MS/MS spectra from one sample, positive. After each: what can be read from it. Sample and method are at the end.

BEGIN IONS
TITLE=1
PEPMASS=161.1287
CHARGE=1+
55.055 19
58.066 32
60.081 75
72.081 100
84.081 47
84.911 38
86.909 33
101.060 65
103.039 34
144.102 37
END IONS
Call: Ion formula C7H17N2O2+; adduct and structure open. Estimated probability 0.94. Retention time: 0.3 min.
Assigned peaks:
  55.055 = C4H7+ (C3H10N2O2 lost)
  58.066 = C3H8N+ (C4H9NO2 lost)
  60.081 = C3H10N+ (C4H7NO2 lost)
  72.081 = C4H10N+ (C3H7NO2 lost)
  84.081 = C5H10N+ (C2H7NO2 lost)
  101.060 = C5H9O2+ (C2H8N2 lost)
  144.102 = C7H14NO2+ (NH3 lost)

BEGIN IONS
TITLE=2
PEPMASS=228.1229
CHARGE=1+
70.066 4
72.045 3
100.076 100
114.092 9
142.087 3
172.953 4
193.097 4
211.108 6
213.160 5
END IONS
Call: Ion formula C11H18NO4+; adduct and structure open. Estimated probability 0.99. Retention time: 0.3 min.
Assigned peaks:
  100.076 = C5H10NO+ (C6H8O3 lost)
  114.092 = C6H12NO+ (C5H6O3 lost)

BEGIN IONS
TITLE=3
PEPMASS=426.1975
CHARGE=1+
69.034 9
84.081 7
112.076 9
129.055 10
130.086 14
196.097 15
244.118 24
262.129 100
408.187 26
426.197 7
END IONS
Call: Ion formula C17H32NO11+; adduct and structure open. Class: Organooxygen compounds. Estimated probability 0.99. Retention time: 0.3 min.
Assigned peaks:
  69.034 = C4H5O+
  84.081 = C5H10N+
  112.076 = C6H10NO+
  129.055 = C6H9O3+
  130.086 = C6H12NO2+
  196.097 = C10H14NO3+
  244.118 = C11H18NO5+ (C6H14O6 lost)
  262.129 = C11H20NO6+ (C6H12O5 lost)
  408.187 = C17H30NO10+ (H2O lost)
  426.197 = C17H32NO11+ (precursor)

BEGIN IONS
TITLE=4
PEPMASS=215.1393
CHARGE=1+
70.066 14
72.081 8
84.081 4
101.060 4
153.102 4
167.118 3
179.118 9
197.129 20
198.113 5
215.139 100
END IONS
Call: Likely formula C10H18N2O3 ([M+H]+, ion C10H19N2O3+). Estimated probability 0.98. Retention time: 0.4 min.
Assigned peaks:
  70.066 = C4H8N+ (C6H11NO3 lost)
  72.081 = C4H10N+ (C6H9NO3 lost)
  84.081 = C5H10N+ (C5H9NO3 lost)
  101.060 = C5H9O2+ (C5H10N2O lost)
  153.102 = C8H13N2O+ (C2H6O2 lost)
  167.118 = C9H15N2O+ (CH4O2 lost)
  179.118 = C10H15N2O+ (2 H2O lost)
  197.129 = C10H17N2O2+ (H2O lost)
  198.113 = C10H16NO3+ (NH3 lost)
  215.139 = C10H19N2O3+ (precursor)
Chance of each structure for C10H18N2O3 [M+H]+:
  23% Dethiobiotin, CC1NC(=O)NC1CCCCCC(=O)O
  77% other

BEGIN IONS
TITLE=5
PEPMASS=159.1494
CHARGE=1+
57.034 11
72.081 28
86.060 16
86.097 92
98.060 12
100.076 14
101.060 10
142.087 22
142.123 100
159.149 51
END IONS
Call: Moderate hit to C3:0 Cadaverine, CCC(=O)NCCCCCN; C8H18N2O as [M+H]+. The formula is firmer than the structure. The spectrum does not separate it from putrescine-C4:0 (CCCC(=O)NCCCCN). Retention time: 0.4 min.
Assigned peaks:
  57.034 = C3H5O+ (C5H14N2 lost)
  72.081 = C4H10N+ (C4H9NO lost)
  86.060 = C4H8NO+ (C4H11N lost)
  86.097 = C5H12N+ (C3H7NO lost)
  100.076 = C5H10NO+ (C3H9N lost)
  142.123 = C8H16NO+ (NH3 lost)
  159.149 = C8H19N2O+ (precursor)

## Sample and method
Organism: Homo sapiens
Mass spectrometer: Q Exactive
Material: saliva
Time: waking
Extract: 80% methanol
Dataset: SEED - Saliva Dataset
Accession: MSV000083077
